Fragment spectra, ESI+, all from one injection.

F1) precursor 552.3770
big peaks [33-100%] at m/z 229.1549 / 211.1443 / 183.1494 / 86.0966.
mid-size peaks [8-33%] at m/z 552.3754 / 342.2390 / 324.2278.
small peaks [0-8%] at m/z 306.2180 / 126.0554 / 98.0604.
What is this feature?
Likely formula C28H49N5O6 ([M+H]+, ion C28H50N5O6+). RT = 3.2 min.
Fragment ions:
- 86.0966 C5H12N+
- 183.1494 C10H19N2O+
- 211.1443 C11H19N2O2+
- 229.1549 C11H21N2O3+
- 324.2278 C17H30N3O3+
- 342.2390 C17H32N3O4+
- 552.3754 precursor
Possible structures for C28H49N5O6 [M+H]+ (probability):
- 0.33 CC(C)CC(N)C(=O)N1CCCC1C(=O)NC(CC(C)C)C(=O)N1CCCC1C(=O)NC(CC(C)C)C(=O)O
- 0.10 CCC(C)C(N)C(=O)N1CCCC1C(=O)NC(C(=O)N1CCCC1C(=O)NC(C(=O)O)C(C)CC)C(C)CC (in silico)
- 0.57 none of these

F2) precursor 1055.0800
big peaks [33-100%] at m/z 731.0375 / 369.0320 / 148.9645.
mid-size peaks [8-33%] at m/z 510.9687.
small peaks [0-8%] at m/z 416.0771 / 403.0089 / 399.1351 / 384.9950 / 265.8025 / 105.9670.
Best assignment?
Unassigned. RT = 3.8 min

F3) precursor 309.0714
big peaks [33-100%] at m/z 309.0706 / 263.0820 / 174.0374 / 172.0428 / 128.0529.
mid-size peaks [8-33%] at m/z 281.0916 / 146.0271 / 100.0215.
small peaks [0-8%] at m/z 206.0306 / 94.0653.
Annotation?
Unassigned. RT = 3.3 min

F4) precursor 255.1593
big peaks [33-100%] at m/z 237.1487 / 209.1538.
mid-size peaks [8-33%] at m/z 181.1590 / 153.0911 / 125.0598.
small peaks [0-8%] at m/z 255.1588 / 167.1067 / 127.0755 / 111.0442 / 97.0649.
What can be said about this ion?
Likely formula C14H22O4 ([M+H]+, ion C14H23O4+). RT = 3.7 min.
Fragment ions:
- 97.0649 C6H9O+
- 125.0598 C7H9O2+
- 153.0911 C9H13O2+
- 167.1067 C10H15O2+ loss of C4H8O2
- 181.1590 C12H21O+ loss of C2H2O3
- 209.1538 C13H21O2+ loss of CH2O2
- 237.1487 C14H21O3+ loss of H2O
- 255.1588 precursor

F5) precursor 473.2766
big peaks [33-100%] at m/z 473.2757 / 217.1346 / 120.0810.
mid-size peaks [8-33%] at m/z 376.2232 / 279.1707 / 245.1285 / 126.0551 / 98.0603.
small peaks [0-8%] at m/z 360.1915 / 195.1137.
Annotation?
Likely formula C25H36N4O5 ([M+H]+, ion C25H37N4O5+). Likely class: Polypeptides. RT = 3.4 min.
Fragment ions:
- 98.0603 C5H8NO+
- 120.0810 C8H10N+
- 126.0551 C6H8NO2+
- 195.1137 C10H15N2O2+
- 217.1346 C13H17N2O+
- 245.1285 C14H17N2O2+
- 279.1707 C15H23N2O3+
- 360.1915 C19H26N3O4+
- 376.2232 C20H30N3O4+ loss of C5H7NO
- 473.2757 precursor
Possible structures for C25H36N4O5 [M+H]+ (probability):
- 0.06 CCC(C)C(NC(=O)C(Cc1ccccc1)NC(=O)C1CCCN1C(=O)C1CCCN1)C(=O)O (in silico)
- 0.05 CC(C)CC(NC(=O)C(Cc1ccccc1)NC(=O)C1CCCN1C(=O)C1CCCN1)C(=O)O (in silico)
- 0.89 none of these

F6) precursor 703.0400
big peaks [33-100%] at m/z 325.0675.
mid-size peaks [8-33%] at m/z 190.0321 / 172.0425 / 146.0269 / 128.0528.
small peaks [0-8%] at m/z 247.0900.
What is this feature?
Unknown. RT = 3.8 min

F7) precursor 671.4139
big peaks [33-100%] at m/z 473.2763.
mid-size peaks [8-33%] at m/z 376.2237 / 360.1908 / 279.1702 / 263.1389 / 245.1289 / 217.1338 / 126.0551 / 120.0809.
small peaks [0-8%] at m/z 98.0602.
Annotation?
Likely formula C35H54N6O7 ([M+H]+, ion C35H55N6O7+). Likely class: Polypeptides. RT = 3.2 min.
Fragment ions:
- 98.0602 C5H8NO+
- 120.0809 C8H10N+
- 126.0551 C6H8NO2+
- 217.1338 C13H17N2O+
- 245.1289 C14H17N2O2+
- 263.1389 C14H19N2O3+
- 279.1702 C15H23N2O3+
- 376.2237 C20H30N3O4+
- 473.2763 C25H37N4O5+
Possible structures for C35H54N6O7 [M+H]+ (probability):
- 0.47 CC(C)CC(NC(=O)C(Cc1ccccc1)NC(=O)C1CCCN1C(=O)C1CCCN1C(=O)C(NC(=O)C(N)C(C)C)C(C)C)C(=O)O
- 0.03 CCC(C)C(NC(=O)C(Cc1ccccc1)NC(=O)C1CCCN1C(=O)C1CCCN1C(=O)C(NC(=O)C(N)C(C)C)C(C)C)C(=O)O (in silico)
- 0.50 none of these

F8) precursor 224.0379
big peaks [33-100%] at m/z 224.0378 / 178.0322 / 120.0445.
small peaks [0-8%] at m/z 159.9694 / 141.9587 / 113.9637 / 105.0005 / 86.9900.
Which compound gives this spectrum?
Dihydroaeruginoic acid, O=C(O)C1CSC(c2ccccc2O)=N1; C10H9NO3S, [M+H]+. No standard was run. Likely class: Carboxylic acids and derivatives. RT = 3.3 min.
Fragment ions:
- 86.9900 C3H3OS+
- 105.0005 C3H5O2S+
- 120.0445 C7H6NO+
- 141.9587 C4NO3S+ loss of C6H10
- 178.0322 C9H8NOS+ loss of CH2O2
- 224.0378 precursor
Possible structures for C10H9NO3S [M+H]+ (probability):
- 0.93 Dihydroaeruginoic acid, O=C(O)C1CSC(c2ccccc2O)=N1
- 0.07 none of these

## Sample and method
Listed for the study as a whole: Pseudomonas, Bacillus
Instrument: Q Exactive
Run details: medium: LB agar; time: 96 h
Study: Pseud Bac timecourse 2
Accession: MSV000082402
